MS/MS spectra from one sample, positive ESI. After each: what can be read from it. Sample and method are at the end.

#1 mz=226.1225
50-100%: 91.054 [C7H7+ loss of C8H9NO]. 5-20%: 138.989	120.979. 0-5%: 226.122 [precursor]	181.101	102.968	148.075.
ID: Composition C15H16NO+; not identified further. Collision energy 27.5.

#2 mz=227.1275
50-100%: 169.086 [C9H13O3+ loss of C3H6O]	107.085 [C8H11+ loss of C4H8O4]	55.018 [C3H3O+ loss of C9H16O3]	95.085 [C7H11+ loss of C5H8O4]. 20-50%: 69.070 [C5H9+ loss of C7H10O4]	93.070 [C7H9+ loss of C5H10O4]	97.065 [C6H9O+ loss of C6H10O3]	163.112 [C11H15O+ loss of CH2O2 + H2O]	105.070 [C8H9+ loss of C4H10O4]	85.065 [C5H9O+ loss of C7H10O3].
ID: Ion C12H19O4+, likely [M+H]+ of C12H18O4; structure open. Collision energy 27.5.

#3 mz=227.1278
50-100%: 107.085 [C8H11+ loss of C4H8O4]	169.086 [C9H13O3+ loss of C3H6O]	55.018 [C3H3O+ loss of C9H16O3]	95.085 [C7H11+ loss of C5H8O4]. 20-50%: 69.070 [C5H9+ loss of C7H10O4]	93.070 [C7H9+ loss of C5H10O4]	67.054 [C5H7+ loss of C7H12O4]	105.070 [C8H9+ loss of C4H10O4]	97.065 [C6H9O+ loss of C6H10O3]	79.054 [C6H7+ loss of C6H12O4].
ID: Composition C12H19O4+; not identified further. Collision energy 27.5.

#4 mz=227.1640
50-100%: 107.085 [C8H11+ loss of C5H12O3]	81.070 [C6H9+ loss of C7H14O3]	93.070 [C7H9+ loss of C6H14O3]	79.054 [C6H7+ loss of C7H16O3]	95.085 [C7H11+ loss of C6H12O3]. 20-50%: 69.070 [C5H9+ loss of C8H14O3]	109.101 [C8H13+ loss of C5H10O3]	69.034 [C4H5O+ loss of C9H18O2]	67.054 [C5H7+ loss of C8H16O3]	55.055 [C4H7+ loss of C9H16O3].
ID: Ion C13H23O3+, likely [M+H]+ of C13H22O3; structure open. Collision energy 27.5.

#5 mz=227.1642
50-100%: 107.085 [C8H11+ loss of C5H12O3]	81.070 [C6H9+ loss of C7H14O3]	79.054 [C6H7+ loss of C7H16O3]	93.070 [C7H9+ loss of C6H14O3]	55.055 [C4H7+ loss of C9H16O3]	100.112	69.034 [C4H5O+ loss of C9H18O2]	69.070 [C5H9+ loss of C8H14O3]	95.085 [C7H11+ loss of C6H12O3]	67.054 [C5H7+ loss of C8H16O3].
ID: Ion C13H23O3+, likely [M+H]+ of C13H22O3; structure open. Collision energy 27.5.

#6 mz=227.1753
50-100%: 100.112 [C6H14N+ loss of C6H9NO2]. 5-20%: 55.055 [C4H7+ loss of C8H16N2O2]	227.175 [precursor]	83.085 [C6H11+ loss of C6H12N2O2]	209.164 [C12H21N2O+ loss of H2O].
ID: Composition C12H23N2O2+; not identified further. Collision energy 27.5.
Chance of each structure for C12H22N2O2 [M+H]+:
1,8-diazacyclotetradecane-2,7-dione, O=C1CCCCC(=O)NCCCCCCN1 (0.46)
not listed (0.54)

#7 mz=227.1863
50-100%: 97.065 [C6H9O+ loss of C5H14N4]	168.138 [C10H18NO+ loss of CH5N3]	227.187 [precursor]. 20-50%: 55.018 [C3H3O+ loss of C8H20N4]	114.102 [C5H12N3+ loss of C6H11NO]	167.154 [C10H19N2+ loss of CH4N2O]	100.112 [C6H14N+ loss of C5H9N3O]	91.054 [C7H7+ loss of C4H16N4O]	72.081 [C4H10N+ loss of C7H13N3O]	210.160 [C11H20N3O+ loss of NH3].
ID: Ion C11H23N4O+, likely [M+H]+ of C11H22N4O; structure open. Collision energy 27.5.

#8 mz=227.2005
50-100%: 69.070 [C5H9+ loss of C9H18O2]	55.055 [C4H7+ loss of C10H20O2]	100.112	83.086 [C6H11+ loss of C8H16O2]	57.070 [C4H9+ loss of C10H18O2]. 20-50%: 81.070 [C6H9+ loss of C8H18O2]	121.016	191.179 [C14H23+ loss of 2 H2O]	93.070 [C7H9+ loss of C7H18O2]	121.101 [C9H13+ loss of C5H14O2].
ID: Composition C14H27O2+; not identified further. Collision energy 27.5.

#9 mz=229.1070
50-100%: 167.070 [C9H11O3+ loss of C2H6O2]. 20-50%: 182.083. 5-20%: 211.086	123.044 [C7H7O2+ loss of C4H10O3]	183.091	70.065	151.039 [C8H7O3+ loss of C3H10O2]	91.054 [C7H7+ loss of C4H10O5]. 0-5%: 57.070 [C4H9+ loss of C7H8O5]	78.046.
ID: Ion C11H17O5+, likely [M+H]+ of C11H16O5; structure open. Collision energy 27.5.
Chance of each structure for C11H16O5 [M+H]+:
3-(4-hydroxy-3,5-dimethoxyphenyl)propane-1,2-diol, COc1cc(CC(O)CO)cc(OC)c1O (0.49)
not listed (0.51)

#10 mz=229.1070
50-100%: 167.070 [C9H11O3+ loss of C2H6O2]. 20-50%: 182.083. 5-20%: 211.086	123.044 [C7H7O2+ loss of C4H10O3]	183.091	70.065	151.039 [C8H7O3+ loss of C3H10O2]	91.054 [C7H7+ loss of C4H10O5]. 0-5%: 57.070 [C4H9+ loss of C7H8O5]	78.046.
ID: Ion C11H17O5+, likely [M+H]+ of C11H16O5; structure open. Collision energy 27.5.
Chance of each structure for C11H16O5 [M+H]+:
3-(4-hydroxy-3,5-dimethoxyphenyl)propane-1,2-diol, COc1cc(CC(O)CO)cc(OC)c1O (0.49)
not listed (0.51)

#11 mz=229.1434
50-100%: 99.044 [C5H7O2+ loss of C7H14O2]	183.091	95.049 [C6H7O+ loss of C6H14O3]. 20-50%: 71.049 [C4H7O+ loss of C8H14O3]	135.080 [C9H11O+ loss of C3H10O3]. 5-20%: 109.065 [C7H9O+ loss of C5H12O3]	93.070 [C7H9+ loss of C5H12O4]	169.122 [C10H17O2+ loss of C2H4O2]	56.965	133.101 [C10H13+ loss of C2H8O4].
ID: Ion C12H21O4+, likely [M+H]+ of C12H20O4; structure open. Collision energy 27.5.
Chance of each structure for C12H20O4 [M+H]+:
11-hydroxydodecane-2,5,8-trione, CC(=O)CCC(=O)CCC(=O)CCC(C)O (0.33)
not listed (0.67)

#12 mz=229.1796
50-100%: 67.054 [C5H7+ loss of C8H18O3]	81.070 [C6H9+ loss of C7H16O3]	93.070 [C7H9+ loss of C6H16O3]	109.101 [C8H13+ loss of C5H12O3]	95.085 [C7H11+ loss of C6H14O3]	105.070 [C8H9+ loss of C5H16O3]. 20-50%: 107.085 [C8H11+ loss of C5H14O3]	133.101 [C10H13+ loss of C3H12O3]	56.965	79.054 [C6H7+ loss of C7H18O3].
ID: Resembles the [M+H]+ spectrum of FA 18:2;O (m/z 297.2424); the precursor differs by -C5H8. Likely C13H24O3, observed as [M+H]+. The formula is firmer than the structure. Collision energy 27.5.

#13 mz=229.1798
50-100%: 67.054 [C5H7+ loss of C8H18O3]	81.070 [C6H9+ loss of C7H16O3]. 20-50%: 109.101 [C8H13+ loss of C5H12O3]	95.085 [C7H11+ loss of C6H14O3]	93.070 [C7H9+ loss of C6H16O3]	85.065 [C5H9O+ loss of C8H16O2]	55.054 [C4H7+ loss of C9H18O3]	56.965	105.070 [C8H9+ loss of C5H16O3]	79.054 [C6H7+ loss of C7H18O3].
ID: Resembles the [M+H]+ spectrum of FA 18:2;O (m/z 297.2424); the precursor differs by -C5H8. That gives C13H24O3 ([M+H]+). The scaffold is a hypothesis. Collision energy 27.5.

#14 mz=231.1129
50-100%: 144.081 [C10H10N+ loss of C3H5NO2]. 5-20%: 88.039 [C3H6NO2+ loss of C10H9N]. 0-5%: 95.085	81.070	93.070	69.070	55.054	67.054	79.054.
ID: Ion C13H15N2O2+, likely [M+H]+ of C13H14N2O2; structure open. Collision energy 27.5.
Chance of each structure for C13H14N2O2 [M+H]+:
COC(=O)C1Cc2c([nH]c3ccccc23)CN1 (0.23)
not listed (0.77)

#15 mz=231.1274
50-100%: 101.005 [C4H5OS+ loss of C5H14N4]. 20-50%: 114.102 [C5H12N3+ loss of C4H7NOS]	231.127 [precursor]. 5-20%: 172.079 [C8H14NOS+ loss of CH5N3]	72.081 [C4H10N+ loss of C5H9N3OS]	73.011 [C3H5S+ loss of C6H14N4O]	171.095 [C8H15N2S+ loss of CH4N2O]	214.101 [C9H16N3OS+ loss of NH3]	115.086 [C5H11N2O+ loss of C4H8N2S]. 0-5%: 97.076.
ID: Ion C9H19N4OS+, likely [M+H]+ of C9H18N4OS; structure open. Collision energy 27.5.
Chance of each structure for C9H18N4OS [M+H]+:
CSC=CC(=O)NCCCCNC(=N)N (in silico) (0.16)
CSC=CC(=O)NC(=N)NCCCCN (in silico) (0.04)
not listed (0.80)

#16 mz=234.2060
50-100%: 234.206 [precursor]	186.185 [C11H24NO+ loss of CH4O2]	88.076 [C4H10NO+ loss of C8H18O2]. 20-50%: 56.050 [C3H6N+ loss of C9H22O3]. 5-20%: 74.060 [C3H8NO+ loss of C9H20O2]	57.070 [C4H9+ loss of C8H19NO3]	71.085 [C5H11+ loss of C7H17NO3]	118.086 [C5H12NO2+ loss of C7H16O]	58.065 [C3H8N+ loss of C9H20O3]	122.081 [C4H12NO3+ loss of C8H16].
ID: Composition C12H28NO3+; not identified further. Collision energy 27.5.

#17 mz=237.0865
50-100%: 146.060 [C9H8NO+ loss of C2H5NO3]. 5-20%: 174.055 [C10H8NO2+ loss of CH5NO2]	120.081	118.065 [C8H8N+ loss of C3H5NO4]	148.039 [C8H6NO2+ loss of C3H7NO2]	136.075 [C8H10NO+ loss of C3H3NO3]	94.065 [C6H8N+ loss of C5H5NO4]	116.986	98.975	134.996.
ID: Tentative: Formylkynurenine (C11H12N2O4, [M+H]+), NC(CC(=O)c1ccccc1NC=O)C(=O)O, or a close isomer. Collision energy 27.5.

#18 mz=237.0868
50-100%: 146.060 [C9H8NO+ loss of C2H5NO3]. 5-20%: 74.024 [C2H4NO2+ loss of C9H9NO2]	128.049 [C9H6N+ loss of C2H7NO4]. 0-5%: 98.975	116.986	237.087 [precursor]	118.065	134.996	148.039.
ID: Ion C11H13N2O4+, likely [M+H]+ of C11H12N2O4; structure open. Collision energy 27.5.
Chance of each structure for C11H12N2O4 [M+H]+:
3-(3-hydroxy-2-oxo-2,3-dihydro-1H-indol-3-yl)-alanine, NC(CC1(O)C(=O)Nc2ccccc21)C(=O)O (0.21)
Formylkynurenine, NC(CC(=O)c1ccccc1NC=O)C(=O)O (0.11)
not listed (0.68)

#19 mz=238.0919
50-100%: 132.065 [C5H10NO3+ loss of C3H6O4]	114.055 [C5H8NO2+ loss of C3H8O5]	60.045 [C2H6NO+ loss of C6H10O6]	72.044 [C3H6NO+ loss of C5H10O6]	196.081 [C6H14NO6+ loss of C2H2O]. 20-50%: 96.044 [C5H6NO+ loss of C3H10O6]	85.028 [C4H5O2+ loss of C4H11NO5]	150.076 [C5H12NO4+ loss of C3H4O3]	142.050 [C6H8NO3+ loss of C2H8O4]	220.080.
ID: Composition C8H16NO7+; not identified further. Collision energy 27.5.

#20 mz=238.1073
50-100%: 149.023 [C8H5O3+ loss of C4H11NO]. 20-50%: 89.060 [C4H9O2+ loss of C8H7NO2]	176.070 [C10H10NO2+ loss of C2H6O2]. 5-20%: 133.028 [C8H5O2+ loss of C4H11NO2]	106.065 [C7H8N+ loss of C5H8O4]	121.028 [C7H5O2+ loss of C5H11NO2]	220.097 [C12H14NO3+ loss of H2O]. 0-5%: 193.049 [C10H9O4+ loss of C2H7N]	79.054 [C6H7+ loss of C6H9NO4]	192.066.
ID: Ion C12H16NO4+, likely [M+H]+ of C12H15NO4; structure open. Collision energy 27.5.
Chance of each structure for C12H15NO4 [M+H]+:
CN(C)C(=O)c1ccccc1C(=O)OCCO (in silico) (0.20)
not listed (0.80)

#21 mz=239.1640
50-100%: 123.080 [C8H11O+ loss of C6H12O2]	109.101 [C8H13+ loss of C6H10O3]	69.033 [C4H5O+ loss of C10H18O2]	221.153 [C14H21O2+ loss of H2O]. 20-50%: 203.143 [C14H19O+ loss of 2 H2O]	95.085 [C7H11+ loss of C7H12O3]	198.185	105.070 [C8H9+ loss of C6H14O3]	67.054 [C5H7+ loss of C9H16O3]	81.070 [C6H9+ loss of C8H14O3].
ID: Composition C14H23O3+; not identified further. Collision energy 27.5.

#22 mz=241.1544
50-100%: 241.154 [precursor]. 20-50%: 58.065 [C3H8N+ loss of C9H13NO3]. 5-20%: 84.081 [C5H10N+ loss of C7H11NO3]	196.097 [C10H14NO3+ loss of C2H7N]	128.107 [C7H14NO+ loss of C5H7NO2]	70.065 [C4H8N+ loss of C8H13NO3]. 0-5%: 144.102 [C7H14NO2+ loss of C5H7NO]	98.096 [C6H12N+ loss of C6H9NO3]	104.107 [C5H14NO+ loss of C7H7NO2]	168.102 [C9H14NO2+ loss of C3H7NO].
ID: Composition C12H21N2O3+; not identified further. Collision energy 27.5.
Chance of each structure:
N,N-dimethyl-prolyl-proline, C[N+]1(C)CCCC1C(=O)N1CCCC1C(=O)O as [M]+ (0.30)
CN(C)CCC=CC(=O)N1CCCC1C(=O)O as [M+H]+ (in silico) (0.03)
not listed (0.67)

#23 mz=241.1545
50-100%: 241.154 [precursor]. 20-50%: 58.065 [C3H8N+ loss of C9H13NO3]. 5-20%: 84.081 [C5H10N+ loss of C7H11NO3]	196.097 [C10H14NO3+ loss of C2H7N]	128.107 [C7H14NO+ loss of C5H7NO2]. 0-5%: 70.065 [C4H8N+ loss of C8H13NO3]	98.096 [C6H12N+ loss of C6H9NO3]	144.102 [C7H14NO2+ loss of C5H7NO]	168.102	98.975.
ID: Composition C12H21N2O3+; not identified further. Likely class: Carboxylic acids and derivatives. Collision energy 27.5.
Chance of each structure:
N,N-dimethyl-prolyl-proline, C[N+]1(C)CCCC1C(=O)N1CCCC1C(=O)O as [M]+ (0.30)
CN(C)CCC=CC(=O)N1CCCC1C(=O)O as [M+H]+ (in silico) (0.03)
not listed (0.67)

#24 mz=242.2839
50-100%: 242.284 [precursor]	142.159 [C9H20N+ loss of C7H16]. 20-50%: 100.112 [C6H14N+ loss of C10H22]	186.221 [C12H28N+ loss of C4H8]. 5-20%: 184.206 [C12H26N+ loss of C4H10]	130.159 [C8H20N+ loss of C8H16]. 0-5%: 57.070	58.065	116.986	128.143 [C8H18N+ loss of C8H18].
ID: [M]+ of Tetrabutylammonium (C16H36N); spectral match. CCCC[N+](CCCC)(CCCC)CCCC No standard was run, so an isomer is possible. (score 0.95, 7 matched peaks). Collision energy 27.5.

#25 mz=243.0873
50-100%: 243.087 [precursor]	172.087 [C10H10N3+ loss of C2HNO2]	216.076 [C11H10N3O2+ loss of HCN]. 20-50%: 198.066 [C11H8N3O+ loss of CH3NO]. 5-20%: 145.076 [C9H9N2+ loss of C3H2N2O2]	170.071 [C10H8N3+ loss of C2H3NO2]	200.081 [C11H10N3O+ loss of HNCO]	130.065 [C9H8N+ loss of C3H3N3O2]. 0-5%: 157.063	190.097.
ID: C12H10N4O2, seen as [M+H]+. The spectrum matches lumichrome, Cc1cc2nc3[nH]c(=O)[nH]c(=O)c3nc2cc1C (MSI level 2). Collision energy 27.5.

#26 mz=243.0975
50-100%: 127.050 [C5H7N2O2+ from *n1cc(C)c(O)nc1=O]. 5-20%: 110.023 [C5H4NO2+ loss of C5H11NO3]	117.054 [C5H9O3+ from *C1CC(O)C(CO)O1]	99.044 [C5H7O2+ loss of C5H8N2O3]	69.034 [C4H5O+ loss of C6H10N2O4]	84.044 [C4H6NO+ loss of C6H9NO4]	109.040 [C5H5N2O+ loss of C5H10O4]. 0-5%: 73.028 [C3H5O2+ loss of C7H10N2O3]	81.033 [C5H5O+ loss of C5H10N2O4]	71.049 [C4H7O+ loss of C6H8N2O4].
ID: [M+H]+ of Thymidine (C10H14N2O5); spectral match. c1(O)nc(=O)n(C2CC(O)C(CO)O2)cc1C Regioisomers cannot be ruled out by MS2. Collision energy 27.5.

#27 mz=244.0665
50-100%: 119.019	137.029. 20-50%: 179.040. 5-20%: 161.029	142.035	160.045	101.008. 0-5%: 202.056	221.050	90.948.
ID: No annotation. Collision energy 27.5.

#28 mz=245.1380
50-100%: 93.070 [C7H9+ loss of C5H12O5]	121.101 [C9H13+ loss of C3H8O5]	107.085 [C8H11+ loss of C4H10O5]	169.086 [C9H13O3+ loss of C3H8O2]	79.054 [C6H7+ loss of C6H14O5]	69.070 [C5H9+ loss of C7H12O5]. 20-50%: 55.018 [C3H3O+ loss of C9H18O4]	163.111 [C11H15O+ loss of CH6O4]	245.138 [precursor]	81.070 [C6H9+ loss of C6H12O5].
ID: Ion C12H21O5+, likely [M+H]+ of C12H20O5; structure open. Collision energy 27.5.

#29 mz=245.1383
50-100%: 55.054 [C4H7+ loss of C8H14O5]	97.101 [C7H13+ loss of C5H8O5]	125.096 [C8H13O+ loss of C4H8O4]	83.085 [C6H11+ loss of C6H10O5]. 20-50%: 57.034 [C3H5O+ loss of C9H16O4]	245.138 [precursor]	107.085 [C8H11+ loss of C4H10O5]	81.070 [C6H9+ loss of C6H12O5]	189.112 [C9H17O4+ loss of C3H4O]	79.054 [C6H7+ loss of C6H14O5].
ID: Composition C12H21O5+; not identified further. Collision energy 27.5.

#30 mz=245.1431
50-100%: 101.005 [C4H5OS+ loss of C6H16N4]	86.096 [C5H12N+ loss of C5H9N3OS]. 20-50%: 172.079 [C8H14NOS+ loss of C2H7N3]	245.143 [precursor]. 5-20%: 72.081 [C4H10N+ loss of C6H11N3OS]	128.118 [C6H14N3+ loss of C4H7NOS]	69.070 [C5H9+ loss of C5H12N4OS]	171.095 [C8H15N2S+ loss of C2H6N2O]	114.102 [C5H12N3+ loss of C5H9NOS]	72.937.
ID: Formula C10H20N4OS ([M+H]+), rings plus double bonds: 3. No structure assigned. Collision energy 27.5.

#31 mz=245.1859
50-100%: 86.096 [C5H12N+ loss of C7H13NO3]. 5-20%: 69.070 [C5H9+ loss of C7H16N2O3]. 0-5%: 245.185 [precursor]	72.937	90.948	138.989.
ID: Ion C12H25N2O3+, likely [M+H]+ of C12H24N2O3; structure open. Collision energy 27.5.
Chance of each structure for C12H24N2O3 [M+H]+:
Leucylleucine, CC(C)CC(N)C(=O)NC(CC(C)C)C(=O)O (0.47)
H-Leu-Ile-OH, CCC(C)C(NC(=O)C(N)CC(C)C)C(=O)O (0.14)
H-Ile-Leu-OH, CCC(C)C(N)C(=O)NC(CC(C)C)C(=O)O (0.05)
Isoleucylisoleucine, CCC(C)C(N)C(=O)NC(C(=O)O)C(C)CC (0.03)
not listed (0.31)

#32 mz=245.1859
50-100%: 100.112 [C6H14N+ loss of C6H11NO3]. 20-50%: 245.185 [precursor]	90.948	72.937	55.055 [C4H7+ loss of C8H18N2O3]	167.971. 5-20%: 138.989	83.085 [C6H11+ loss of C6H14N2O3]	119.019	149.961.
ID: Ion C12H25N2O3+, likely [M+H]+ of C12H24N2O3; structure open. Collision energy 27.5.
Chance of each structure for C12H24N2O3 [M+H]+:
6-(6-aminohexylamino)-6-oxohexanoic acid, NCCCCCCNC(=O)CCCCC(=O)O (in silico) (0.20)
not listed (0.80)

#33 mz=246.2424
50-100%: 246.242 [precursor]. 20-50%: 88.076	70.065. 5-20%: 57.070 [C4H9+ loss of C10H23NO2]	106.086	228.232 [C14H30NO+ loss of H2O]	102.091. 0-5%: 71.086 [C5H11+ loss of C9H21NO2]	85.101 [C6H13+ loss of C8H19NO2]	58.065.
ID: Composition C14H32NO2+; not identified further. Collision energy 27.5.

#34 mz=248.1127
50-100%: 86.096 [C5H12N+ loss of C5H6O6]. 20-50%: 202.107 [C9H16NO4+ loss of CH2O2]	69.070 [C5H9+ loss of C5H9NO6]. 5-20%: 110.023 [C5H4NO2+ loss of C5H14O4]	184.096 [C9H14NO3+ loss of CH2O2 + H2O]	98.023 [C4H4NO2+ loss of C6H14O4]	116.034 [C4H6NO3+ loss of C6H12O3]	166.086 [C9H12NO2+ loss of CH6O4]	147.044 [C9H7O2+ loss of CH11NO4]	96.044 [C5H6NO+ loss of C5H12O5].
ID: Ion C10H18NO6+, likely [M+H]+ of C10H17NO6; structure open. Collision energy 27.5.
Chance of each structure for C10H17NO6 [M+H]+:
CCC(C)C(NC(=O)C(O)CC(=O)O)C(=O)O (in silico) (0.16)
CCC(C)C(NC(=O)CC(O)C(=O)O)C(=O)O (0.05)
not listed (0.79)

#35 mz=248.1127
50-100%: 86.096 [C5H12N+ loss of C5H6O6]. 20-50%: 69.070 [C5H9+ loss of C5H9NO6]	202.107 [C9H16NO4+ loss of CH2O2]	116.034 [C4H6NO3+ loss of C6H12O3]. 5-20%: 184.096 [C9H14NO3+ loss of CH2O2 + H2O]	110.023 [C5H4NO2+ loss of C5H14O4]	98.023 [C4H4NO2+ loss of C6H14O4]	166.086 [C9H12NO2+ loss of CH6O4]	71.013 [C3H3O2+ loss of C7H15NO4]	124.039 [C6H6NO2+ loss of C4H12O4].
ID: Ion C10H18NO6+, likely [M+H]+ of C10H17NO6; structure open. Collision energy 27.5.
Chance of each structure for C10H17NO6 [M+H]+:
CCC(C)C(NC(=O)C(O)CC(=O)O)C(=O)O (in silico) (0.16)
CCC(C)C(NC(=O)CC(O)C(=O)O)C(=O)O (0.05)
not listed (0.79)

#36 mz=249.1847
50-100%: 249.184 [precursor]	193.122 [C12H17O2+ loss of C4H8]	57.070 [C4H9+ loss of C12H16O2]. 20-50%: 137.060 [C8H9O2+ loss of C8H16]. 0-5%: 175.111.
ID: Composition C16H25O2+; not identified further. Collision energy 27.5.

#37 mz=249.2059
50-100%: 95.085 [C7H11+ loss of C6H18O4]	81.070 [C6H9+ loss of C7H20O4]	67.054 [C5H7+ loss of C8H22O4]. 20-50%: 93.070 [C7H9+ loss of C6H20O4]	121.101 [C9H13+ loss of C4H16O4]	79.054 [C6H7+ loss of C7H22O4]	55.055 [C4H7+ loss of C9H22O4]	69.070 [C5H9+ loss of C8H20O4]	107.085 [C8H11+ loss of C5H18O4]	109.101 [C8H13+ loss of C5H16O4].
ID: Ion C13H29O4+, likely [M+H]+ of C13H28O4; structure open. Collision energy 27.5.
Chance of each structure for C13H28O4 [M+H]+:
tridecane-1,5,6,13-tetrol, OCCCCCCCC(O)C(O)CCCCO (0.24)
tridecane-1,5,9,13-tetrol, OCCCCC(O)CCCC(O)CCCCO (0.06)
tridecane-1,4,5,13-tetrol, OCCCCCCCCC(O)C(O)CCCO (0.05)
OCCCCCCC(O)C(O)CCCCCO (in silico) (0.03)
not listed (0.62)

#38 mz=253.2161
50-100%: 69.070 [C5H9+ loss of C11H20O2]	81.070 [C6H9+ loss of C10H20O2]	55.055 [C4H7+ loss of C12H22O2]	95.085 [C7H11+ loss of C9H18O2]. 20-50%: 67.054 [C5H7+ loss of C11H22O2]	83.085 [C6H11+ loss of C10H18O2]	79.054 [C6H7+ loss of C10H22O2]	93.070 [C7H9+ loss of C9H20O2]. 5-20%: 109.101 [C8H13+ loss of C8H16O2]	105.070 [C8H9+ loss of C8H20O2].
ID: Composition C16H29O2+; not identified further. Collision energy 27.5.

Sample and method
Organism listed for the study: Triticum aestivum
Mass spectrometer: Q Exactive
Title: Reference metabolome of Triticum aestivum, several tissues, redundant spectra removed
